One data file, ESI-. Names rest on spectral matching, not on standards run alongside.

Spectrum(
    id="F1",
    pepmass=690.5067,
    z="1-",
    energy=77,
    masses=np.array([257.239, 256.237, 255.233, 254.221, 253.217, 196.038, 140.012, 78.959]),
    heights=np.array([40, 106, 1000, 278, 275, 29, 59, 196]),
    assignment=["", "", "C16H31O2-", "", "", "C5H11NO5P-", "C2H7NO4P-", "O3P-"]
)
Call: [M-H]- of C37H74NO8P. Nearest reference: PE 16:0_16:0; the fit is partial. Class: phosphatidylethanolamine. tR 1.5 min.

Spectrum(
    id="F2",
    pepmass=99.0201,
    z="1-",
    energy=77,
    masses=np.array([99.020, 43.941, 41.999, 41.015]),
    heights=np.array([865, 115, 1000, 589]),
    assignment=["precursor", "", "CNO-", ""]
)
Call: Ion formula C3H3N2O2-; adduct and structure open. (p = 1.00). tR 1.5 min.
Chance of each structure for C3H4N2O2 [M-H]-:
- Hydantoin, O=C1CNC(=O)N1 (0.41)
- 6-oxa-1,4-diazabicyclo[3.1.0]hex-2-en-5-ol, OC12NC=CN1O2 (0.08)
- 4-hydroxy-1,2-dihydropyrazol-3-one, O=c1[nH][nH]cc1O (0.03)
- not listed (0.48)

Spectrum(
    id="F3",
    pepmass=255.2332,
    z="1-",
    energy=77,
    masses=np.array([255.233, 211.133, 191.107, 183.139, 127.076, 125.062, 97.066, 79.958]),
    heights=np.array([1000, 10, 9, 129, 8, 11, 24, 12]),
    assignment=["precursor", "", "", "C11H19O2-", "C7H11O2-", "", "C6H9O-", ""]
)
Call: Ion formula C16H31O2-; adduct and structure open. Likely class: Fatty Acyls. May be an in-source fragment. (p = 0.99). tR 1.5 min.

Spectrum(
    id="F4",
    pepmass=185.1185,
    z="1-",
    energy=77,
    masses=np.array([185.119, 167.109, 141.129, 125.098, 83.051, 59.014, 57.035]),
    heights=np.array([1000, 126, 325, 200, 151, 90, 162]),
    assignment=["precursor", "", "C9H17O-", "C8H13O-", "C5H7O-", "C2H3O2-", "C3H5O-"]
)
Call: Ion formula C10H17O3-; adduct and structure open. (p = 1.00). tR 1.5 min.

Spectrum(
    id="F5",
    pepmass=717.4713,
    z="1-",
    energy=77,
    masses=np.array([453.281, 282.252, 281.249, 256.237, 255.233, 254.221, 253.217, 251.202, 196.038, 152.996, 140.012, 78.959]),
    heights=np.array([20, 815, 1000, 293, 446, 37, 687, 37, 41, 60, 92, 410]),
    assignment=["", "", "C18H33O2-", "", "C16H31O2-", "", "C16H29O2-", "", "", "C3H6O5P-", "", "O3P-"]
)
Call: Ion formula C38H70O10P-; adduct and structure open. Likely class: Glycerophospholipids. (p = 1.00). tR 1.5 min.

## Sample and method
Organism or sample type: Escherichia coli
Instrument: Thermo Orbitrap Exploris 240
Preparation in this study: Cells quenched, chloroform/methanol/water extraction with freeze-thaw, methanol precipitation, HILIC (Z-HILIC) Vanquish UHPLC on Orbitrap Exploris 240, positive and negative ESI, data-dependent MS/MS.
Run details: material: bacterial cell pellet; dose: 4x MIC; time: 2 h; strain: clinical isolate
Dataset: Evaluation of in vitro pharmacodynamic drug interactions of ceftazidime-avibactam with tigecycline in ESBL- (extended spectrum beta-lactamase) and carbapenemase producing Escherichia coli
